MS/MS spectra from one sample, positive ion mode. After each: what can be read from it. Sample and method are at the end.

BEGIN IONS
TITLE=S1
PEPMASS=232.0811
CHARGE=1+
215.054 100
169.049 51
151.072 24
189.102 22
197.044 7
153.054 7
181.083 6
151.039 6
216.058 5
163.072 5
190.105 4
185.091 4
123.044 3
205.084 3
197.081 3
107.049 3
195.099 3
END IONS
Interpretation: C9H14NO6+; most likely C9H10O6 as [M+NH4]+. No structure assigned. (p = 0.98). Retention time: 0.5 min.

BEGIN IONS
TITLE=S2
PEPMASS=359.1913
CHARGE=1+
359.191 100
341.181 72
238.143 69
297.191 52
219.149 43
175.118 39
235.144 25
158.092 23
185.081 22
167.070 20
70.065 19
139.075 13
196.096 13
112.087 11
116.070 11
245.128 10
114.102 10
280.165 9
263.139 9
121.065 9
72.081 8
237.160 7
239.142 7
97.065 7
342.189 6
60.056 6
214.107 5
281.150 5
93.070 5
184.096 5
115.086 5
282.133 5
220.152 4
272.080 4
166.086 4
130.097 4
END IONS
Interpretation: C15H27N4O6+; most likely C15H26N4O6 as [M+H]+. No structure assigned. Class: Carboxylic acids and derivatives. (p = 0.94). Retention time: 0.6 min.

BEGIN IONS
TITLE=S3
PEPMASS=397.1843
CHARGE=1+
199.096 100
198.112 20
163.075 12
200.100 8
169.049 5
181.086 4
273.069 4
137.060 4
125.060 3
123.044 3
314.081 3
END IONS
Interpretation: The ion is C20H29O8+. (p = 0.93). Retention time: 0.9 min.

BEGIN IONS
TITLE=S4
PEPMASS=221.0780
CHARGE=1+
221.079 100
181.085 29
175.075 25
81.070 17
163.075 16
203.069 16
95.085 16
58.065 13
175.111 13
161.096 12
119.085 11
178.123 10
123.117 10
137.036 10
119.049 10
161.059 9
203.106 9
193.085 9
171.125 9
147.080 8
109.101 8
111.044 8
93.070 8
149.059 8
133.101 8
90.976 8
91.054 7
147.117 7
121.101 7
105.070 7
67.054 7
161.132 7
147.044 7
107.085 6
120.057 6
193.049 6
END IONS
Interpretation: C10H14NaO4+; most likely C10H14O4 as [M+Na]+. No structure assigned. This ion alone may not settle the call. (p = 0.92). Retention time: 1.4 min.

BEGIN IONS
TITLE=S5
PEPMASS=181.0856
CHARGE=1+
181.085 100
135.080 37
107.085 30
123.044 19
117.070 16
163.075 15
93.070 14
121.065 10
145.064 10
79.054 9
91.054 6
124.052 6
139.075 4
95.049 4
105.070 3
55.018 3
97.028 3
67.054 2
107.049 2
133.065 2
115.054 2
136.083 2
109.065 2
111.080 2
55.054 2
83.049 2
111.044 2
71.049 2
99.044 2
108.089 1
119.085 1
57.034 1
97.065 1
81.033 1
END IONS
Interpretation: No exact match. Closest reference: Terrein, CCCC1CC(=O)C(=O)C1=O ([M+H]+ 155.0703), shifted by +26.0157 (+C2H2). So [M+H]+ of C10H12O3. Treat the relationship as a lead only. Retention time: 2.5 min.

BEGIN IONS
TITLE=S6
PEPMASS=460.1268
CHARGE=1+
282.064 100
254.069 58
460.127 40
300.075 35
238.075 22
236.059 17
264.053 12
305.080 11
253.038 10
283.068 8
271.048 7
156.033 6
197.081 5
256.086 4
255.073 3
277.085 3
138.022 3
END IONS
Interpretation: The ion is best explained as C18H16F2N9O4+. Retention time: 2.8 min.

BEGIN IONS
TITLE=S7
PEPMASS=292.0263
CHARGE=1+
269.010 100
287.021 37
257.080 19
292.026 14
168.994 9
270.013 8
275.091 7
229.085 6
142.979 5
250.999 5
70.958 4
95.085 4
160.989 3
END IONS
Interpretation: Unknown. Retention time: 2.8 min.

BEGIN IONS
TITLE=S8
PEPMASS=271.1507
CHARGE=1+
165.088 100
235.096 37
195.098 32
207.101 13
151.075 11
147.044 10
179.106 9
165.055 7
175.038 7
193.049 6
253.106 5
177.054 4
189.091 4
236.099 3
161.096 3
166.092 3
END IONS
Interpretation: The ion is C10H19N6O3+. This ion alone may not settle the call. (p = 0.93). Retention time: 3.1 min.

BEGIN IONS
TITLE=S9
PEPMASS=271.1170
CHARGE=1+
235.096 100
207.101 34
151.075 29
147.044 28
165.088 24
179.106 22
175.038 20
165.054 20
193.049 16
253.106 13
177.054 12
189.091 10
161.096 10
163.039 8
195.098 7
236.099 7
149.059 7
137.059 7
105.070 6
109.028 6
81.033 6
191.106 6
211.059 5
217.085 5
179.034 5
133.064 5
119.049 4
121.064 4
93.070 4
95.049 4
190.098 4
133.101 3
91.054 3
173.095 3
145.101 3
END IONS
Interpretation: Fragment formulas: 235.096 C13H15O4+, 207.101 C12H15O3+, 151.075 C9H11O2+. C13H19O6+; most likely C13H18O6 as [M+H]+. No structure assigned. (p = 0.98). Retention time: 3.1 min.

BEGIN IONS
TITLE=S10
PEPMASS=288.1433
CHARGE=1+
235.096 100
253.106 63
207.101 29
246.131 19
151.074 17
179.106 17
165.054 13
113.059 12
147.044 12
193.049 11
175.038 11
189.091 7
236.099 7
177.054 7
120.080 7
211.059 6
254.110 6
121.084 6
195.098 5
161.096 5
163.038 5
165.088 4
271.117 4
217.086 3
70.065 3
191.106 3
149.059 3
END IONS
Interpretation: C13H22NO6+; most likely C13H18O6 as [M+NH4]+. No structure assigned. (p = 0.95). Retention time: 3.1 min.

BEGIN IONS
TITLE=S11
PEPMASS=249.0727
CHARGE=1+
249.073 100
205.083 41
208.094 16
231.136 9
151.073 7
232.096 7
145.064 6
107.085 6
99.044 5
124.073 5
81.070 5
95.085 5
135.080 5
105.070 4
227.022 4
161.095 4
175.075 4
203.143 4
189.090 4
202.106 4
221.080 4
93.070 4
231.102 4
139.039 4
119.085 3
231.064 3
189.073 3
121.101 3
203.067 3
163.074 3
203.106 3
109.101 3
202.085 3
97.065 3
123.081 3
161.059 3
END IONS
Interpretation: C11H14NaO5+; most likely C11H14O5 as [M+Na]+. No structure assigned. (p = 0.98). Retention time: 3.2 min.

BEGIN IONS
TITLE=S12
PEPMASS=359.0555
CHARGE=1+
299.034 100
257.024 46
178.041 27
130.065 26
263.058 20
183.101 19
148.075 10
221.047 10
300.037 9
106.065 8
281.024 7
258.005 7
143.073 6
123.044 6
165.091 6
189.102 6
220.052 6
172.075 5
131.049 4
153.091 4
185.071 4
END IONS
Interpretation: C15H17Cl2N2O4+; most likely C15H16Cl2N2O4 as [M+H]+. No structure assigned. (p = 0.92). Retention time: 3.3 min.

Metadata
Species: Alternaria
MS platform: Q Exactive
Sample: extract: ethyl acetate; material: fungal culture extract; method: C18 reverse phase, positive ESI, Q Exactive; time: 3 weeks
Title: Chemical and Genetic Fungal Diversity
